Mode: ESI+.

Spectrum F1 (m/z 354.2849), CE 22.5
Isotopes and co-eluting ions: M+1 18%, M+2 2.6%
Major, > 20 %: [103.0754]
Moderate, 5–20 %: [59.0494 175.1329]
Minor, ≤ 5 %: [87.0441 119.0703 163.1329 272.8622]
Ion C17H40NO6+, likely [M+NH4]+ of C17H36O6; structure open. Class: Organooxygen compounds. Retention time: 0.0 min.
Peaks: m/z 59.0494 C3H7O+; m/z 87.0441 C4H7O2+; m/z 103.0754 C5H11O2+; m/z 119.0703 C5H11O3+; m/z 163.1329 C8H19O3+; m/z 175.1329 C9H19O3+
Structure candidates for C17H36O6 [M+NH4]+, most likely first: CCCCOCCOCCOCOCCOCCOCCCC, p=0.24; none of these, p=0.76

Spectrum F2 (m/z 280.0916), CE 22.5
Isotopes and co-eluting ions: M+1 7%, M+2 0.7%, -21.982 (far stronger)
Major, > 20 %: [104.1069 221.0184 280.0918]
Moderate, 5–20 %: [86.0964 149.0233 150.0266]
Best structure, with high confidence: Glycero-3-phosphocholine, C[N+](C)(C)CCOP(=O)([O-])OCC(O)CO (C8H20NO6P, [M+Na]+). Class: Glycerophospholipids. Retention time: 0.6 min.
Peaks: m/z 86.0964 C5H12N+; m/z 104.1069 C5H14NO+ choline; m/z 221.0184 C5H11NaO6P+ (*CCOP(=O)([O-])OCC(O)CO); m/z 280.0918 C8H20NNaO6P+ precursor
Structure candidates for C8H20NO6P [M+Na]+, most likely first: Glycero-3-phosphocholine, C[N+](C)(C)CCOP(=O)([O-])OCC(O)CO, p=0.98; none of these, p=0.02

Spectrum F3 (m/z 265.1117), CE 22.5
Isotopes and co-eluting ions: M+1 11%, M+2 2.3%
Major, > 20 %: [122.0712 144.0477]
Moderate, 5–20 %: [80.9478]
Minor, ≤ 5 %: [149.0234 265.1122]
Ion formula C12H17N4OS+; adduct and structure open. Class: Diazines. Retention time: 0.7 min.
Peaks: m/z 122.0712 C6H8N3+; m/z 144.0477 C6H10NOS+; m/z 265.1122 C12H17N4OS+ precursor

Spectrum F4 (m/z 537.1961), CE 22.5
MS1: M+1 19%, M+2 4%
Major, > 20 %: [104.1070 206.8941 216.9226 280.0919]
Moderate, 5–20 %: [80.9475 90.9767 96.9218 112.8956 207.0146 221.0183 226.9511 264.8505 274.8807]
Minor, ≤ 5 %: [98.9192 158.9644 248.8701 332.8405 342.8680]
Best structure, with high confidence: Glycero-3-phosphocholine, C[N+](C)(C)CCOP(=O)([O-])OCC(O)CO (C8H20NO6P, [2M+Na]+). Another ion of the same compound would help confirm this. Retention time: 0.7 min.
Peaks: m/z 104.1070 C5H14NO+ choline; m/z 226.9511 C4H5O7P2+; m/z 280.0919 C8H20NNaO6P+

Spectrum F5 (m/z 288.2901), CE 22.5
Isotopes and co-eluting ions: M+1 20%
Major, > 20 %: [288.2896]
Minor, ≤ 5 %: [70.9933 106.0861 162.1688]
Ion formula C17H38NO2+; adduct and structure open. Retention time: 0.9 min.
Peaks: m/z 106.0861 C4H12NO2+; m/z 288.2896 C17H38NO2+ precursor
Structure candidates for C17H34O2 [M+NH4]+, most likely first: FA 17:0, CCCCCCCCCCCCCCCCC(=O)O, p=0.30; Methyl hexadecanoate, CCCCCCCCCCCCCCCC(=O)OC, p=0.15; none of these, p=0.55

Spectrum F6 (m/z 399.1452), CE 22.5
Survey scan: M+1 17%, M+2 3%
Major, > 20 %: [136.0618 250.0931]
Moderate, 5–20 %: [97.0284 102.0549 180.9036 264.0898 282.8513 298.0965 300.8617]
C15H23N6O5S, seen as [M]+. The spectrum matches S-adenosyl-L-methionine, C[S+](CCC(N)C(=O)O)CC1OC(n2cnc3c(N)ncnc32)C(O)C1O (MSI level 2). Compound class: 5-deoxyribonucleosides. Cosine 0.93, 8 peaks. Retention time: 1.0 min.
Peaks: m/z 97.0284 C5H5O2+; m/z 102.0549 C4H8NO2+ (*CCC(N)C(=O)O); m/z 136.0618 C5H6N5+ protonated adenine; m/z 250.0931 C10H12N5O3+ (*CC1OC(n2cnc3c(N)ncnc32)C(O)C1O); m/z 298.0965 C11H16N5O3S+

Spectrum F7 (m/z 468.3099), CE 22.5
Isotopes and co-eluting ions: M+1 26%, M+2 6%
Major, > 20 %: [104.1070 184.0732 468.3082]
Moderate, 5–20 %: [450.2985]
lysophosphatidylcholine; LPC 14:0; C22H46NO7P; [M+H]+. Retention time: 1.3 min.
Peaks: m/z 104.1070 C5H14NO+; m/z 184.0732 C5H15NO4P+; m/z 450.2985 C22H45NO6P+ (H2O lost); m/z 468.3082 C22H47NO7P+ precursor

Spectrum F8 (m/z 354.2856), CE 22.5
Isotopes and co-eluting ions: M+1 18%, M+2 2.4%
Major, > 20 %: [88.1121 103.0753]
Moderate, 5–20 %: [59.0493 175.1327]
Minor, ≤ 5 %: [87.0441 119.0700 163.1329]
Ion formula C17H40NO6+; adduct and structure open. Class: Organooxygen compounds. Retention time: 1.4 min.
Peaks: m/z 59.0493 C3H7O+; m/z 87.0441 C4H7O2+; m/z 103.0753 C5H11O2+; m/z 163.1329 C8H19O3+; m/z 175.1327 C9H19O3+

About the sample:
Source: Homo sapiens
MS platform: Thermo Q Exactive Orbitrap
Material: HepG2 cells
Method: Reversed phase; Acquity CSH C18 (100 x 2.1mm, 1.7um)
Strain: HepG2
Treatment: desaturase inhibitor
Time: 24 h
Sample metadata: variable: SDC_i
Project: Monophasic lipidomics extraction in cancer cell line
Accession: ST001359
